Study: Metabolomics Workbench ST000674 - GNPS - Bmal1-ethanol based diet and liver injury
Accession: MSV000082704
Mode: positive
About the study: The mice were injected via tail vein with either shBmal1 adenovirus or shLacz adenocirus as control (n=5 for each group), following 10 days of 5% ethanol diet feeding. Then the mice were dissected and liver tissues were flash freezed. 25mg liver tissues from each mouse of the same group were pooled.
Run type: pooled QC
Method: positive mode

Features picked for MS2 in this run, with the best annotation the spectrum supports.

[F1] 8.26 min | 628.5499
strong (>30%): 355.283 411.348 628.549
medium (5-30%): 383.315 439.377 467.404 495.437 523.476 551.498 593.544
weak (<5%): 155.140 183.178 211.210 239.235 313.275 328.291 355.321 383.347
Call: [M+NH4]+ of TG 34:0, C37H70O6 (rule-based lipid annotation).
Peaks:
- 313.275 C19H37O3+
- 355.283 C21H39O4+
- 355.321 C22H43O3+
- 383.315 C23H43O4+
- 411.348 C25H47O4+
- 439.377 C27H51O4+
- 628.549 C37H74NO6+ precursor

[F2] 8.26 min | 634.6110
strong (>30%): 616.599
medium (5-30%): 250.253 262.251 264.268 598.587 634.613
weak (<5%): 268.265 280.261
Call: Likely formula C41H79NO3 ([M+H]+, ion C41H80NO3+). Estimated probability 0.99.
Peaks:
- 250.253 C17H32N+
- 264.268 C18H34N+
- 616.599 C41H78NO2+
- 634.613 C41H80NO3+ precursor

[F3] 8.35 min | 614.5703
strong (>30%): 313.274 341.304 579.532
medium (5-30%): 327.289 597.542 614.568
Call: Fragments are those of a diacylglycerol. Mass fits DG 16:0_18:0, C37H72O5, as [M+NH4]+. Branching and the place of the chain on the backbone are not determined.
Peaks:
- 313.274 C19H37O3+
- 327.289 C20H39O3+
- 341.304 C21H41O3+
- 579.532 C37H71O4+
- 597.542 C37H73O5+
- 614.568 C37H76NO5+ precursor

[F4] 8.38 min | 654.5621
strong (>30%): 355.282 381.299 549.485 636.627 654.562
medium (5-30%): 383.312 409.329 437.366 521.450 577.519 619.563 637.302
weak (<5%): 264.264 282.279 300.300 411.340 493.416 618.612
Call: triacylglycerol; TG 36:1; C39H72O6; [M+NH4]+.
Peaks:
- 282.279 C18H36NO+
- 381.299 C23H41O4+
- 409.329 C25H45O4+
- 437.366 C27H49O4+
- 549.485 C35H65O4+
- 577.519 C37H69O4+
- 654.562 C39H76NO6+ precursor

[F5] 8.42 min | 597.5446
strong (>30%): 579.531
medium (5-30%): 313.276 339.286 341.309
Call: Likely formula C37H72O5 ([M+H]+, ion C37H73O5+). Estimated probability 1.00.
Peaks:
- 313.276 C19H37O3+
- 579.531 C37H71O4+

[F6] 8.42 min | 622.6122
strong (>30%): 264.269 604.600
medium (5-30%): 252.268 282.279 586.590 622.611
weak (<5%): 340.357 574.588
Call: Lipid: Cer 18:1;O2/22:0 (C40H79NO3, [M+H]+).
Peaks:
- 252.268 C17H34N+
- 264.269 C18H34N+
- 282.279 C18H36NO+
- 586.590 C40H76NO+
- 604.600 C40H78NO2+
- 622.611 C40H80NO3+ precursor

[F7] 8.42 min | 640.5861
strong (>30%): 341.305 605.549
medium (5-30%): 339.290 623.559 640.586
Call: Level 3: DG 18:0_18:1 | C39H74O5 | [M+NH4]+.
Peaks:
- 339.290 C21H39O3+
- 341.305 C21H41O3+
- 605.549 C39H73O4+
- 623.559 C39H75O5+
- 640.586 C39H78NO5+ precursor

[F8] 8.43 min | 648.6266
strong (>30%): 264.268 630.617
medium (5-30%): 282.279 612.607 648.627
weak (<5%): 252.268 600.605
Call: Head-group and chain ions give ceramide: Cer 18:1;O2/24:1, C42H81NO3, [M+H]+.
Peaks:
- 252.268 C17H34N+
- 264.268 C18H34N+
- 282.279 C18H36NO+
- 612.607 C42H78NO+
- 630.617 C42H80NO2+
- 648.627 C42H82NO3+ precursor

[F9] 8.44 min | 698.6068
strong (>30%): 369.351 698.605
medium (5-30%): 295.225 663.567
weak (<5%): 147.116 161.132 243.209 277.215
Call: Ion formula C45H80NO4+; adduct and structure open. Estimated probability 1.00.
Peaks:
- 295.225 C18H31O3+
- 369.351 C27H45+
- 663.567 C45H75O3+
- 698.605 C45H80NO4+ precursor

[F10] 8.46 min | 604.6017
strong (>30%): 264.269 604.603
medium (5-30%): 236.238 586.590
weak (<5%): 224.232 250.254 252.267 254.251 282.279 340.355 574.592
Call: Ion formula C40H78NO2+; adduct and structure open. Likely class: Sphingolipids. Estimated probability 0.99.
Peaks:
- 236.238 C16H30N+
- 250.254 C17H32N+
- 264.269 C18H34N+
- 282.279 C18H36NO+
- 574.592 C39H76NO+
- 586.590 C40H76NO+
- 604.603 C40H78NO2+ precursor

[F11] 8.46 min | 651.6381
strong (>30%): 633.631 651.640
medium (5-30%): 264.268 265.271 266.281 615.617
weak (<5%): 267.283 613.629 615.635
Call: Likely formula C41H82N2O3 ([M+H]+, ion C41H83N2O3+). Estimated probability 0.95.
Peaks:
- 264.268 C18H34N+
- 615.617 C41H79N2O+
- 633.631 C41H81N2O2+
- 651.640 C41H83N2O3+ precursor
Candidates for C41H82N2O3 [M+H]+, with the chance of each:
- CCCCCCCCCCCCCC=CC(O)C(CO)NC(=O)CCCCCCCCCCCCCCCCCCCCCCN (in silico), p=0.15
- CCCCCCCCCCCCCC=CC(O)C(CO)NC(=O)NCCCCCCCCCCCCCCCCCCCCCC (in silico), p=0.06
- something else, p=0.79

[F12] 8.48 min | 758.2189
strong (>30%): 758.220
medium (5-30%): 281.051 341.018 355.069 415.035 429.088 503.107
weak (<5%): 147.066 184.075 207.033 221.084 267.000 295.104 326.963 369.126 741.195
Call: Unknown.

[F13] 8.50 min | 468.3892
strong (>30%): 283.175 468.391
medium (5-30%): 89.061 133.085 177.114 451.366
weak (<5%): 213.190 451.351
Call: Ion formula C24H54NO7+; adduct and structure open. Estimated probability 1.00.
Peaks:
- 283.175 C12H27O7+
- 451.366 C24H51O7+
- 468.391 C24H54NO7+ precursor

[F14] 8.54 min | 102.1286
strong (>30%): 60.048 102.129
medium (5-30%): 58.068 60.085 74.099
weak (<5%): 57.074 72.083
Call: Unassigned.

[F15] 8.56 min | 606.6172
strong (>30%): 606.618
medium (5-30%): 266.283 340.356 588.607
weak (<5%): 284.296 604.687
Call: Ion formula C40H80NO2+; adduct and structure open. Estimated probability 1.00.
Peaks:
- 266.283 C18H36N+
- 284.296 C18H38NO+
- 340.356 C22H46NO+
- 588.607 C40H78NO+
- 606.618 C40H80NO2+ precursor

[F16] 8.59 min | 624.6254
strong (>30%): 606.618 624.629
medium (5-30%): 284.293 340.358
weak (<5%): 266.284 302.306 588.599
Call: Lipid Cer 40:0;O2 (C40H81NO3, [M+H]+); chains and positions are not fixed. Estimated probability 1.00.
Peaks:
- 266.284 C18H36N+
- 340.358 C22H46NO+
- 606.618 C40H80NO2+
- 624.629 C40H82NO3+ precursor

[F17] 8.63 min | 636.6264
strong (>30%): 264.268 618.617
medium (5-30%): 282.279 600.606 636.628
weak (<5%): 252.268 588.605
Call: Fragments are those of a ceramide. Mass fits Cer 18:1;O2/23:0, C41H81NO3, as [M+H]+.
Peaks:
- 252.268 C17H34N+
- 264.268 C18H34N+
- 282.279 C18H36NO+
- 600.606 C41H78NO+
- 618.617 C41H80NO2+
- 636.628 C41H82NO3+ precursor

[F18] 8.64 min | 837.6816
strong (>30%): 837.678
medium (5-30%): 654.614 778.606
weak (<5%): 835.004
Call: Lipid SM 42:1;O2 (C47H95N2O6P, [M+Na]+); chains and positions are not fixed. Estimated probability 0.94.
Peaks:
- 778.606 C44H86NNaO6P+
- 837.678 C47H95N2NaO6P+ precursor

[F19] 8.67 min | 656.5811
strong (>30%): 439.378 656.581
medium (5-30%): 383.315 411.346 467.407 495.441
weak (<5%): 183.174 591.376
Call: [M+NH4]+ of TG 36:0, C39H74O6 (rule-based lipid annotation). Only the total of carbons and double bonds is known.
Peaks:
- 383.315 C23H43O4+
- 411.346 C25H47O4+
- 439.378 C27H51O4+
- 467.407 C29H55O4+
- 495.441 C31H59O4+
- 656.581 C39H78NO6+ precursor

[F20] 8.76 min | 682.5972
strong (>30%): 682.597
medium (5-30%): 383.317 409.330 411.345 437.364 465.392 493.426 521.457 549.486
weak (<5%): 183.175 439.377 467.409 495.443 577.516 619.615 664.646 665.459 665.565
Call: triacylglycerol; TG 38:1; C41H76O6; [M+NH4]+.
Peaks:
- 183.175 C12H23O+
- 383.317 C23H43O4+
- 409.330 C25H45O4+
- 411.345 C25H47O4+
- 437.364 C27H49O4+
- 439.377 C27H51O4+
- 465.392 C29H53O4+
- 467.409 C29H55O4+
- 493.426 C31H57O4+
- 495.443 C31H59O4+
- 521.457 C33H61O4+
- 549.486 C35H65O4+
- 577.516 C37H69O4+
- 682.597 C41H80NO6+ precursor

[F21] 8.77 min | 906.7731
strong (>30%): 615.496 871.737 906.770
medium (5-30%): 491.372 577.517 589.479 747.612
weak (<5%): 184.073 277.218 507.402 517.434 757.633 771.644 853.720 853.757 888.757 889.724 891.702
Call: Tentative composition C55H104NO8+.
Peaks:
- 277.218 C18H29O2+
- 491.372 C30H51O5+
- 577.517 C37H69O4+
- 589.479 C37H65O5+
- 747.612 C46H83O7+
- 871.737 C55H99O7+
- 906.770 C55H104NO8+ precursor

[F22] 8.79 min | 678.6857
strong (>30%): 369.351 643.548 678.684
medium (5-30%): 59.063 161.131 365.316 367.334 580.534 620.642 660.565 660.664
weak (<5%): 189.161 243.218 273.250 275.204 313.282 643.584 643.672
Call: Not annotated.

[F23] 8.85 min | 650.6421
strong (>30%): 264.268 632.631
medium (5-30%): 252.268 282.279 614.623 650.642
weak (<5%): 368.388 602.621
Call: Fragments are those of a ceramide. Mass fits Cer 18:1;O2/24:0, C42H83NO3, as [M+H]+.
Peaks:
- 252.268 C17H34N+
- 264.268 C18H34N+
- 282.279 C18H36NO+
- 602.621 C41H80NO+
- 614.623 C42H80NO+
- 632.631 C42H82NO2+
- 650.642 C42H84NO3+ precursor

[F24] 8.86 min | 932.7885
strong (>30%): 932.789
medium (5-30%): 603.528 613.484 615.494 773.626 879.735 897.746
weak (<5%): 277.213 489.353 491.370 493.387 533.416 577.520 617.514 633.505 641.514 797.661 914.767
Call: Formula only (level 4): ion C57H106NO8+; adduct uncertain.
Peaks:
- 489.353 C37H45+
- 491.370 C37H47+
- 493.387 C30H53O5+
- 577.520 C37H69O4+
- 617.514 C39H69O5+
- 773.626 C48H85O7+
- 932.789 C57H106NO8+ precursor

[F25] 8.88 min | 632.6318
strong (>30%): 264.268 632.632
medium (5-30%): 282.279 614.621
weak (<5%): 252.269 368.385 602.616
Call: Ion formula C42H82NO2+; adduct and structure open. Likely class: Sphingolipids. Estimated probability 1.00.
Peaks:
- 252.269 C17H34N+
- 264.268 C18H34N+
- 282.279 C18H36NO+
- 614.621 C42H80NO+
- 632.632 C42H82NO2+ precursor

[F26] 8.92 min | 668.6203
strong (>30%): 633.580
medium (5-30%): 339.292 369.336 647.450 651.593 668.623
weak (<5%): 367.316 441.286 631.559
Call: Likely formula C41H78O5 ([M+NH4]+, ion C41H82NO5+). Estimated probability 0.99.
Peaks:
- 339.292 C24H37N+•
- 369.336 C23H45O3+
- 633.580 C41H77O4+
- 651.593 C41H79O5+
- 668.623 C41H82NO5+ precursor

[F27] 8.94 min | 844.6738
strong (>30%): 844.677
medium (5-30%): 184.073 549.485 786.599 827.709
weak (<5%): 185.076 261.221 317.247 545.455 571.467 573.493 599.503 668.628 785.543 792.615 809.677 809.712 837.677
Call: [M+H]+ of PC 40:1, C48H94NO8P (rule-based lipid annotation).
Peaks:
- 184.073 C5H15NO4P+
- 261.221 C18H29O+
- 549.485 C35H65O4+
- 786.599 C44H85NO8P+
- 844.677 C48H95NO8P+ precursor

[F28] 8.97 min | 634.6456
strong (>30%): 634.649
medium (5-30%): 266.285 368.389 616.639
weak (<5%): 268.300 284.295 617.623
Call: Ion formula C42H84NO2+; adduct and structure open. Estimated probability 1.00.
Peaks:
- 266.285 C18H36N+
- 284.295 C18H38NO+
- 368.389 C24H50NO+
- 616.639 C42H82NO+
- 634.649 C42H84NO2+ precursor

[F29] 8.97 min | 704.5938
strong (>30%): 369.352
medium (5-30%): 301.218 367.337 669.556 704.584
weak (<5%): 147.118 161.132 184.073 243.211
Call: Lipid CE 20:5;O (C47H74O3, [M+NH4]+); chains and positions are not fixed. Estimated probability 0.94.
Peaks:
- 301.218 C20H29O2+
- 367.337 C27H43+
- 369.352 C27H45+
- 669.556 C47H73O2+
